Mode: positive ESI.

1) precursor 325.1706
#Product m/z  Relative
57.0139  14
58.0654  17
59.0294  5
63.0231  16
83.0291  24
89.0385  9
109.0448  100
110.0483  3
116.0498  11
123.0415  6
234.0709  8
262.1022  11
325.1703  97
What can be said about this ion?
[M+H]+ of C20H21FN2O. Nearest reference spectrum Citalopram, CN(C)CCCC1(c2ccc(F)cc2)OCc2cc(C#N)ccc21; the fit is partial, so an isomer is as likely. It comes off at 8.3 min.
Peak formulas, by exact mass: 325.1703 C20H22FN2O+ (precursor); 262.1022 C18H13FN+ (loss of C2H9NO); 109.0448 C7H6F+; 89.0385 C7H5+; 83.0291 C5H4F+

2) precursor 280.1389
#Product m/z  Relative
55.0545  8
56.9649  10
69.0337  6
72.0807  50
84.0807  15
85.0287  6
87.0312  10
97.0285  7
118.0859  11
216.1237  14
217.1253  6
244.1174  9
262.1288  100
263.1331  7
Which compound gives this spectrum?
Likely formula C11H21NO7 ([M+H]+, ion C11H22NO7+). (p = 0.94). It comes off at 1.6 min.
Peak formulas, by exact mass: 262.1288 C11H20NO6+ (loss of H2O); 244.1174 C11H18NO5+ (loss of 2 H2O); 216.1237 C10H18NO4+ (loss of CH2O2 + H2O); 118.0859 C5H12NO2+ (loss of C6H10O5); 97.0285 C5H5O2+ (loss of C6H17NO5); 85.0287 C4H5O2+ (loss of C7H17NO5); 84.0807 C5H10N+ (loss of C6H12O7); 72.0807 C4H10N+; 69.0337 C4H5O+; 55.0545 C4H7+
Chance of each structure for C11H21NO7 [M+H]+: 7% N-(1-Deoxy-1-fructosyl)valine, CC(C)C(NCC1(O)OC(CO)C(O)C1O)C(=O)O; 6% N-(1-deoxy-fructopyranos-1-yl)-valine betaine, CC(C)C(NCC1(O)OCC(O)C(O)C1O)C(=O)O; 87% other

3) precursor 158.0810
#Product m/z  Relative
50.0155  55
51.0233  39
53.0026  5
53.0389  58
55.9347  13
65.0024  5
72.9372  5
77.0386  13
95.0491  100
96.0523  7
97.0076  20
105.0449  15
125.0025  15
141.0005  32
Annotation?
Ion formula C7H12NO3+; adduct and structure open. (p = 0.97). It comes off at 2.8 min.
Peak formulas, by exact mass: 95.0491 C6H7O+ (loss of CH5NO2); 77.0386 C6H5+ (loss of CH7NO3); 65.0024 C4HO+ (loss of C3H11NO2); 53.0389 C4H5+ (loss of C3H7NO3); 53.0026 C3HO+ (loss of C4H11NO2); 51.0233 C4H3+ (loss of C3H9NO3); 50.0155 C4H2+•

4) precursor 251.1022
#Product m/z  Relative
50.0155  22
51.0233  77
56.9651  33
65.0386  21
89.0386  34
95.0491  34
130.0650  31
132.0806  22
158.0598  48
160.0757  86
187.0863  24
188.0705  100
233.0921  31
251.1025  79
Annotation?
Likely formula C12H14N2O4 ([M+H]+, ion C12H15N2O4+). (p = 0.85). It comes off at 1.9 min.
Peak formulas, by exact mass: 251.1025 C12H15N2O4+ (precursor); 233.0921 C12H13N2O3+ (loss of H2O); 188.0705 C11H10NO2+ (loss of CH5NO2); 187.0863 C11H11N2O+ (loss of CH2O2 + H2O); 160.0757 C10H10NO+ (loss of C2H5NO3); 158.0598 C10H8NO+ (loss of C2H7NO3); 132.0806 C9H10N+ (loss of C3H5NO4); 130.0650 C9H8N+ (loss of C3H7NO4); 95.0491 C6H7O+ (loss of C6H8N2O3); 89.0386 C7H5+ (loss of C5H10N2O4); 65.0386 C5H5+ (loss of C7H10N2O4); 51.0233 C4H3+; 50.0155 C4H2+•
Chance of each structure for C12H14N2O4 [M+H]+: 25% NC(CC12OCOC1Nc1ccccc12)C(=O)O; 3% NC(CC1(CO)C(=O)Nc2ccccc21)C(=O)O (in silico); 72% other

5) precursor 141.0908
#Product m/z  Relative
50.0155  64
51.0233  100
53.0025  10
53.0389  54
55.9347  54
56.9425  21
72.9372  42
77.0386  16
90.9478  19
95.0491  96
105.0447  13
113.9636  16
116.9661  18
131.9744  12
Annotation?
Ion formula C8H13O2+; adduct and structure open. (p = 0.99). It comes off at 4.3 min.
Peak formulas, by exact mass: 95.0491 C6H7O+ (loss of C2H6O); 77.0386 C6H5+ (loss of C2H8O2); 53.0389 C4H5+ (loss of C4H8O2); 53.0025 C3HO+ (loss of C5H12O); 51.0233 C4H3+ (loss of C4H10O2); 50.0155 C4H2+•

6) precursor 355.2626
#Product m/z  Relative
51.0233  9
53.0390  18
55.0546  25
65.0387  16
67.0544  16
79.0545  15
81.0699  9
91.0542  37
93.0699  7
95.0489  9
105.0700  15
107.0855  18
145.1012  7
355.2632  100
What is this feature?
Ion formula C24H35O2+; adduct and structure open. (p = 0.99). It comes off at 9.9 min.
Peak formulas, by exact mass: 355.2632 C24H35O2+ (precursor); 145.1012 C11H13+; 107.0855 C8H11+; 105.0700 C8H9+; 95.0489 C6H7O+; 93.0699 C7H9+; 91.0542 C7H7+; 81.0699 C6H9+; 79.0545 C6H7+; 67.0544 C5H7+; 65.0387 C5H5+; 55.0546 C4H7+; 53.0390 C4H5+; 51.0233 C4H3+

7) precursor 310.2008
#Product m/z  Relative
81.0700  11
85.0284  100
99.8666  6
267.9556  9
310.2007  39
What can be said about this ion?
Ion formula C17H28NO4+; adduct and structure open. (p = 0.95). It comes off at 8.0 min.
Peak formulas, by exact mass: 310.2007 C17H28NO4+ (precursor); 85.0284 C4H5O2+; 81.0700 C6H9+

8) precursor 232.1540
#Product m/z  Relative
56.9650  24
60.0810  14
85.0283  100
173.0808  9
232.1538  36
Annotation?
Ion formula C11H22NO4+; adduct and structure open. (p = 1.00). It comes off at 4.0 min.
Peak formulas, by exact mass: 232.1538 C11H22NO4+ (precursor); 173.0808 C8H13O4+ (loss of C3H9N); 85.0283 C4H5O2+ (loss of C7H17NO2); 60.0810 C3H10N+ (loss of C8H12O4)

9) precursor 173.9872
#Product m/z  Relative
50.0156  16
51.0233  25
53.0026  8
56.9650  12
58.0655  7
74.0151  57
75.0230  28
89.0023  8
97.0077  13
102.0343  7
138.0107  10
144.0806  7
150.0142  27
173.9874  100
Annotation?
Ion formula C7H6Cl2N+; adduct and structure open. Possibly formed in the source. (p = 0.97). It comes off at 9.5 min.
Peak formulas, by exact mass: 173.9874 C7H6Cl2N+ (precursor); 138.0107 C7H5ClN+ (loss of HCl); 51.0233 C4H3+ (loss of C3H3Cl2N); 50.0156 C4H2+•

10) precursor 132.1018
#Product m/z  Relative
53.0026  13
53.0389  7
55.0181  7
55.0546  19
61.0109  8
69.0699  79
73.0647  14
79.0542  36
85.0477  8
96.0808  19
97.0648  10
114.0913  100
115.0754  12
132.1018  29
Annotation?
Level 3: C6H13NO2 | [M+H]+ | Aminocaproic acid or isomer | O=C(O)CCCCCN. It comes off at 1.7 min.
Peak formulas, by exact mass: 132.1018 C6H14NO2+ (precursor); 115.0754 C6H11O2+ (loss of NH3); 114.0913 C6H12NO+ (loss of H2O); 97.0648 C6H9O+ (loss of H2O + NH3); 96.0808 C6H10N+ (loss of 2 H2O); 79.0542 C6H7+ (loss of 2 H2O + NH3); 73.0647 C4H9O+ (loss of C2H5NO); 69.0699 C5H9+ (loss of CH5NO2); 55.0546 C4H7+ (loss of C2H7NO2); 55.0181 C3H3O+ (loss of C3H11NO)

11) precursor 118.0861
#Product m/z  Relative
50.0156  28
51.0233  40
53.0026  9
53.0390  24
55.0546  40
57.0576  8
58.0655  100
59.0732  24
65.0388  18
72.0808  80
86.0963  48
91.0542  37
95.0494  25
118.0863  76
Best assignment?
Ion formula C5H12NO2+; adduct and structure open. (p = 1.00). It comes off at 2.0 min.
Peak formulas, by exact mass: 118.0863 C5H12NO2+ (precursor); 72.0808 C4H10N+ (loss of CH2O2); 65.0388 C5H5+ (loss of 2 H2O + NH3); 58.0655 C3H8N+ (loss of C2H4O2); 55.0546 C4H7+ (loss of CH5NO2); 53.0390 C4H5+ (loss of CH7NO2); 53.0026 C3HO+ (loss of C2H11NO); 51.0233 C4H3+ (loss of CH9NO2); 50.0156 C4H2+•

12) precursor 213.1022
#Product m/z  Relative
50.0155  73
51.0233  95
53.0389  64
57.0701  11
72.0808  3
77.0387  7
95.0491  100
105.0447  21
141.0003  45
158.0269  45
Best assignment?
Tentative composition C13H13N2O+. (p = 0.51). It comes off at 6.0 min.
Peak formulas, by exact mass: 105.0447 C6H5N2+ (loss of C7H8O); 95.0491 C6H7O+ (loss of C7H6N2); 77.0387 C6H5+ (loss of C7H8N2O); 53.0389 C4H5+ (loss of C9H8N2O); 51.0233 C4H3+ (loss of C9H10N2O); 50.0155 C4H2+•
Chance of each structure for C13H12N2O [M+H]+: 23% 1,3-Diphenylurea, O=C(Nc1ccccc1)Nc1ccccc1; 77% other

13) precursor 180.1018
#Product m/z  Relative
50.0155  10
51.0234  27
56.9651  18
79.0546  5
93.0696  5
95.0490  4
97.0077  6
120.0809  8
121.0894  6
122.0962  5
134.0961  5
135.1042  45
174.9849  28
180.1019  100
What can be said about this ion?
Ion formula C10H14NO2+; adduct and structure open. (p = 1.00). It comes off at 2.0 min.
Peak formulas, by exact mass: 180.1019 C10H14NO2+ (precursor); 135.1042 C9H13N+•; 134.0961 C9H12N+ (loss of CH2O2); 122.0962 C8H12N+ (loss of C2H2O2); 121.0894 C8H11N+•; 120.0809 C8H10N+ (loss of C2H4O2); 95.0490 C6H7O+ (loss of C4H7NO); 93.0696 C7H9+ (loss of C3H5NO2); 79.0546 C6H7+ (loss of C4H7NO2); 51.0234 C4H3+ (loss of C6H11NO2); 50.0155 C4H2+•
Chance of each structure for C10H14NO2 [M]+: 39% 2-(2,4,6-trimethylpyridin-1-ium-1-yl)acetic acid, Cc1cc(C)[n+](CC(=O)O)c(C)c1; 61% other

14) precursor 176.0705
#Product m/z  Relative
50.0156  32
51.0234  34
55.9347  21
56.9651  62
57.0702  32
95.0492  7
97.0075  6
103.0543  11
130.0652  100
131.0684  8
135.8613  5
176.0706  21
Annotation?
Likely formula C10H9NO2 ([M+H]+, ion C10H10NO2+). (p = 0.99). It comes off at 7.9 min.
Peak formulas, by exact mass: 176.0706 C10H10NO2+ (precursor); 130.0652 C9H8N+ (loss of CH2O2); 103.0543 C8H7+ (loss of C2H3NO2); 95.0492 C6H7O+ (loss of C4H3NO); 51.0234 C4H3+ (loss of C6H7NO2); 50.0156 C4H2+•
Chance of each structure for C10H9NO2 [M+H]+: 39% Indole-3-acetic acid, O=C(O)Cc1c[nH]c2ccccc12; 61% other

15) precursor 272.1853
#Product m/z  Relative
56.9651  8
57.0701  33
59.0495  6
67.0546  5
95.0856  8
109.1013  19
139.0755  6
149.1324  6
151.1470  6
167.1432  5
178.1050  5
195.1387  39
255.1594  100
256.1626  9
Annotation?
Ion formula C14H26NO4+; adduct and structure open. (p = 1.00). It comes off at 9.8 min.
Peak formulas, by exact mass: 255.1594 C14H23O4+ (loss of NH3); 195.1387 C12H19O2+ (loss of C2H7NO2); 167.1432 C11H19O+ (loss of C3H7NO3); 149.1324 C11H17+ (loss of C3H9NO4); 139.0755 C8H11O2+ (loss of C6H15NO2); 109.1013 C8H13+ (loss of C6H13NO4); 95.0856 C7H11+ (loss of C7H15NO4); 67.0546 C5H7+; 59.0495 C3H7O+; 57.0701 C4H9+

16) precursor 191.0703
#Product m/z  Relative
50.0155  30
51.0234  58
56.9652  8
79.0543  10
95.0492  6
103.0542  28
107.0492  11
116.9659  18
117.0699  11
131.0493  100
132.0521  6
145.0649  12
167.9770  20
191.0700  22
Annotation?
Ion formula C11H11O3+; adduct and structure open. (p = 0.96). It comes off at 6.5 min.
Peak formulas, by exact mass: 191.0700 C11H11O3+ (precursor); 145.0649 C10H9O+ (loss of CH2O2); 131.0493 C9H7O+ (loss of C2H4O2); 117.0699 C9H9+ (loss of C2H2O3); 107.0492 C7H7O+ (loss of C4H4O2); 103.0542 C8H7+ (loss of C3H4O3); 95.0492 C6H7O+ (loss of C5H4O2); 79.0543 C6H7+ (loss of C5H4O3); 51.0234 C4H3+ (loss of C7H8O3); 50.0155 C4H2+•

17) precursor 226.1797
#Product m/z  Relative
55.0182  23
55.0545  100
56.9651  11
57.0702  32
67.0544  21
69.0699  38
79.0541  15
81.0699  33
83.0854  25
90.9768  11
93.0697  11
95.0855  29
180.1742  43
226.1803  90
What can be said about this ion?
Ion formula C13H24NO2+; adduct and structure open. (p = 1.00). It comes off at 8.9 min.
Peak formulas, by exact mass: 226.1803 C13H24NO2+ (precursor); 180.1742 C12H22N+ (loss of CH2O2); 95.0855 C7H11+ (loss of C6H13NO2); 93.0697 C7H9+ (loss of C6H15NO2); 83.0854 C6H11+ (loss of C7H13NO2); 81.0699 C6H9+ (loss of C7H15NO2); 79.0541 C6H7+ (loss of C7H17NO2); 69.0699 C5H9+ (loss of C8H15NO2); 67.0544 C5H7+ (loss of C8H17NO2); 57.0702 C4H9+ (loss of C9H15NO2); 55.0545 C4H7+ (loss of C9H17NO2); 55.0182 C3H3O+ (loss of C10H21NO)

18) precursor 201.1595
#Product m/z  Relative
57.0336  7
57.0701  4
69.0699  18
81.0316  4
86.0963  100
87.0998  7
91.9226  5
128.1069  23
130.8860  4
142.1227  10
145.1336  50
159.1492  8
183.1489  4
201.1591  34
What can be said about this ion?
C10H20N2O2, [M+H]+: CCC(=O)NCCCCCNC(C)=O or an isomer (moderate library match). It comes off at 4.7 min.
Peak formulas, by exact mass: 201.1591 C10H21N2O2+ (precursor); 183.1489 C10H19N2O+ (loss of H2O); 159.1492 C8H19N2O+ (loss of C2H2O); 145.1336 C7H17N2O+ (loss of C3H4O); 142.1227 C8H16NO+ (loss of C2H5NO); 128.1069 C7H14NO+ (loss of C3H7NO); 86.0963 C5H12N+ (loss of C5H9NO2); 69.0699 C5H9+ (loss of C5H12N2O2); 57.0336 C3H5O+ (loss of C7H16N2O)

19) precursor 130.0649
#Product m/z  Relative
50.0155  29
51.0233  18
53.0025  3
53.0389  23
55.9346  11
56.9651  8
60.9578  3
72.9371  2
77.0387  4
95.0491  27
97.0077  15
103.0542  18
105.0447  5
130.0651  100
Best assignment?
Ion formula C9H8N+; adduct and structure open. (p = 0.99). It comes off at 4.5 min.
Peak formulas, by exact mass: 130.0651 C9H8N+ (precursor); 103.0542 C8H7+ (loss of HCN); 77.0387 C6H5+ (loss of C3H3N); 53.0389 C4H5+ (loss of C5H3N); 51.0233 C4H3+ (loss of C5H5N); 50.0155 C4H2+•

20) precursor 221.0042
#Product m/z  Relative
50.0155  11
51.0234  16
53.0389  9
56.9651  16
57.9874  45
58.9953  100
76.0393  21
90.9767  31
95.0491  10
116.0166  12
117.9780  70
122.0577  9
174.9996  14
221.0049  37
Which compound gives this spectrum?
Likely formula C6H8N2O3S2 ([M+H]+, ion C6H9N2O3S2+). Likely class: Carboxylic acids and derivatives. (p = 0.92). It comes off at 3.3 min.
Peak formulas, by exact mass: 221.0049 C6H9N2O3S2+ (precursor); 174.9996 C5H7N2OS2+ (loss of CH2O2); 117.9780 C3H4NS2+ (loss of C3H5NO3); 116.0166 C4H6NOS+ (loss of C2H3NO2S); 95.0491 C6H7O+ (loss of H2N2O2S2); 76.0393 C2H6NO2+ (loss of C4H3NOS2); 58.9953 C2H3S+ (loss of C4H6N2O3S); 53.0389 C4H5+ (loss of C2H4N2O3S2); 51.0234 C4H3+ (loss of C2H6N2O3S2); 50.0155 C4H2+•
Chance of each structure for C6H8N2O3S2 [M+H]+: 33% O=C(O)CNC(=O)C1CSC(=S)N1; 67% other

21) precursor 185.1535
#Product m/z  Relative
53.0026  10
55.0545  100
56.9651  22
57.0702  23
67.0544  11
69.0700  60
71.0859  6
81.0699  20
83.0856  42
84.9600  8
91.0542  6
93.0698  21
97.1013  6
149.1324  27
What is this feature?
Ion formula C11H21O2+; adduct and structure open. Likely class: Lactones. (p = 1.00). It comes off at 8.6 min.
Peak formulas, by exact mass: 149.1324 C11H17+ (loss of 2 H2O); 97.1013 C7H13+ (loss of C4H8O2); 93.0698 C7H9+ (loss of C4H12O2); 91.0542 C7H7+ (loss of C4H14O2); 83.0856 C6H11+ (loss of C5H10O2); 81.0699 C6H9+ (loss of C5H12O2); 71.0859 C5H11+ (loss of C6H10O2); 69.0700 C5H9+ (loss of C6H12O2); 67.0544 C5H7+ (loss of C6H14O2); 57.0702 C4H9+ (loss of C7H12O2); 55.0545 C4H7+ (loss of C7H14O2); 53.0026 C3HO+ (loss of C8H20O)

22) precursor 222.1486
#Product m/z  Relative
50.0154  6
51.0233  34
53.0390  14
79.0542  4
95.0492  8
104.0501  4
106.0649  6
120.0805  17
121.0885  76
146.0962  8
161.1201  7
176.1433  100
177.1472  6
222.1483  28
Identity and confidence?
Ion formula C13H20NO2+; adduct and structure open. (p = 1.00). It comes off at 10.4 min.
Peak formulas, by exact mass: 222.1483 C13H20NO2+ (precursor); 176.1433 C12H18N+ (loss of CH2O2); 146.0962 C10H12N+ (loss of C3H8O2); 121.0885 C8H11N+•; 120.0805 C8H10N+ (loss of C5H10O2); 106.0649 C7H8N+ (loss of C6H12O2); 95.0492 C6H7O+ (loss of C7H13NO); 79.0542 C6H7+ (loss of C7H13NO2); 53.0390 C4H5+ (loss of C9H15NO2); 51.0233 C4H3+ (loss of C9H17NO2)

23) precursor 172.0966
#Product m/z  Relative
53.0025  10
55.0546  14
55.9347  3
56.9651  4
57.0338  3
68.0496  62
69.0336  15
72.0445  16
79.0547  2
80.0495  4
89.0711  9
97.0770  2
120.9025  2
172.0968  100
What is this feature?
Ion formula C8H14NO3+; adduct and structure open. (p = 0.99). It comes off at 2.2 min.
Peak formulas, by exact mass: 172.0968 C8H14NO3+ (precursor); 80.0495 C5H6N+ (loss of C3H8O3); 72.0445 C3H6NO+ (loss of C5H8O2); 69.0336 C4H5O+ (loss of C4H9NO2); 68.0496 C4H6N+ (loss of C4H8O3); 57.0338 C3H5O+ (loss of C5H9NO2); 55.0546 C4H7+ (loss of C4H7NO3); 53.0025 C3HO+ (loss of C5H13NO2)

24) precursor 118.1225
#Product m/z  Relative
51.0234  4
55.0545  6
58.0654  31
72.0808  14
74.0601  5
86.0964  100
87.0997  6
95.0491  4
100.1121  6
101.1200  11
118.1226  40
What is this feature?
Ion formula C6H16NO+; adduct and structure open. (p = 1.00). It comes off at 1.9 min.
Peak formulas, by exact mass: 118.1226 C6H16NO+ (precursor); 100.1121 C6H14N+ (loss of H2O); 86.0964 C5H12N+ (loss of CH4O); 74.0601 C3H8NO+ (loss of C3H8); 72.0808 C4H10N+ (loss of C2H6O); 58.0654 C3H8N+ (loss of C3H8O); 55.0545 C4H7+ (loss of C2H9NO)

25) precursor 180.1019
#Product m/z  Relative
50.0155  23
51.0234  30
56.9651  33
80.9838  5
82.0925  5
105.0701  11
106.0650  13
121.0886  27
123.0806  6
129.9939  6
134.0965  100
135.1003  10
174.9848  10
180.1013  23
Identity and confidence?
Likely formula C10H13NO2 ([M+H]+, ion C10H14NO2+). (p = 0.95). It comes off at 7.9 min.
Peak formulas, by exact mass: 180.1013 C10H14NO2+ (precursor); 134.0965 C9H12N+ (loss of CH2O2); 123.0806 C8H11O+ (loss of C2H3NO); 121.0886 C8H11N+•; 106.0650 C7H8N+ (loss of C3H6O2); 105.0701 C8H9+ (loss of C2H5NO2); 51.0234 C4H3+ (loss of C6H11NO2); 50.0155 C4H2+•
Chance of each structure for C10H13NO2 [M+H]+: 23% fusaric acid, CCCCc1ccc(C(=O)O)nc1; 77% other

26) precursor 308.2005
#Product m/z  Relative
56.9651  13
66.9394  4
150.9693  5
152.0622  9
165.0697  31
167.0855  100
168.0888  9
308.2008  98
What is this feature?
Ion formula C21H26NO+; adduct and structure open. (p = 1.00). It comes off at 9.4 min.
Peak formulas, by exact mass: 308.2008 C21H26NO+ (precursor); 167.0855 C13H11+ (loss of C8H15NO); 165.0697 C13H9+ (loss of C8H17NO)

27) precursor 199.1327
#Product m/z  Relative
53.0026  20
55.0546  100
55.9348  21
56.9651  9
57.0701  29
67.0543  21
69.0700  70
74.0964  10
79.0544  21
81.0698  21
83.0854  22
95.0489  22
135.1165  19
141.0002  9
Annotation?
Ion formula C11H19O3+; adduct and structure open. (p = 0.99). It comes off at 8.5 min.
Peak formulas, by exact mass: 135.1165 C10H15+ (loss of CH2O2 + H2O); 95.0489 C6H7O+ (loss of C5H12O2); 83.0854 C6H11+ (loss of C5H8O3); 81.0698 C6H9+ (loss of C5H10O3); 79.0544 C6H7+ (loss of C5H12O3); 69.0700 C5H9+ (loss of C6H10O3); 67.0543 C5H7+ (loss of C6H12O3); 57.0701 C4H9+ (loss of C7H10O3); 55.0546 C4H7+ (loss of C7H12O3); 53.0026 C3HO+ (loss of C8H18O2)

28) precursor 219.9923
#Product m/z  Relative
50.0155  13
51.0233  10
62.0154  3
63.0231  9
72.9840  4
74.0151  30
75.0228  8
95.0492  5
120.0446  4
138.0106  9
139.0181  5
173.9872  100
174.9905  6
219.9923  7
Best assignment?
Likely formula C8H7Cl2NO2 ([M+H]+, ion C8H8Cl2NO2+). (p = 1.00). It comes off at 9.5 min.
Peak formulas, by exact mass: 219.9923 C8H8Cl2NO2+ (precursor); 173.9872 C7H6Cl2N+ (loss of CH2O2); 138.0106 C7H5ClN+ (loss of CH3ClO2); 120.0446 C7H6NO+ (loss of CH2Cl2O); 95.0492 C6H7O+ (loss of C2HCl2NO); 72.9840 C3H2Cl+ (loss of C5H6ClNO2); 63.0231 C5H3+ (loss of C3H5Cl2NO2); 51.0233 C4H3+ (loss of C4H5Cl2NO2); 50.0155 C4H2+•
Chance of each structure for C8H7Cl2NO2 [M+H]+: 21% 2-(2,6-dichloroanilino)acetic acid, O=C(O)CNc1c(Cl)cccc1Cl; 10% 2-(2,3-dichloroanilino)acetic acid, O=C(O)CNc1cccc(Cl)c1Cl; 69% other

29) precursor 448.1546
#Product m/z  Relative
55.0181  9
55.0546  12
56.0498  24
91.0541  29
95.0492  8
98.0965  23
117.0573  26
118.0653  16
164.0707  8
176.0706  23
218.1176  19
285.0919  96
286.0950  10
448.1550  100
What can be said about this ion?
C23H27Cl2N3O2, [M+H]+: Aripiprazole or an isomer (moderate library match). OC1=Nc2cc(OCCCCN3CCN(c4cccc(Cl)c4Cl)CC3)ccc2CC1. It comes off at 9.1 min.
Peak formulas, by exact mass: 448.1550 C23H28Cl2N3O2+ (precursor); 285.0919 C14H19Cl2N2+ (loss of C9H9NO2); 218.1176 C13H16NO2+; 176.0706 C10H10NO2+; 164.0707 C9H10NO2+; 118.0653 C8H8N+; 117.0573 C8H7N+•; 98.0965 C6H12N+; 95.0492 C6H7O+; 91.0541 C7H7+; 56.0498 C3H6N+; 55.0546 C4H7+; 55.0181 C3H3O+

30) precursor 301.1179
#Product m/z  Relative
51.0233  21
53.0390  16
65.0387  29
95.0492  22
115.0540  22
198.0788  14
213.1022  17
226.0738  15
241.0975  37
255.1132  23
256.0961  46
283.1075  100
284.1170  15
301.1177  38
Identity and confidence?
Likely formula C16H16N2O4 ([M+H]+, ion C16H17N2O4+). (p = 0.75). It comes off at 6.7 min.
Peak formulas, by exact mass: 301.1177 C16H17N2O4+ (precursor); 283.1075 C16H15N2O3+ (loss of H2O); 256.0961 C15H14NO3+ (loss of CH3NO); 255.1132 C15H15N2O2+ (loss of CH2O2); 241.0975 C14H13N2O2+ (loss of C2H4O2); 226.0738 C13H10N2O2+•; 213.1022 C13H13N2O+ (loss of C3H4O3); 198.0788 C12H10N2O+•; 115.0540 C9H7+ (loss of C7H10N2O4); 95.0492 C6H7O+; 65.0387 C5H5+; 53.0390 C4H5+; 51.0233 C4H3+

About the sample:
Organism: Homo sapiens
Acquired on: Q Exactive
Clinical group: first episode psychosis
Material: plasma
Title: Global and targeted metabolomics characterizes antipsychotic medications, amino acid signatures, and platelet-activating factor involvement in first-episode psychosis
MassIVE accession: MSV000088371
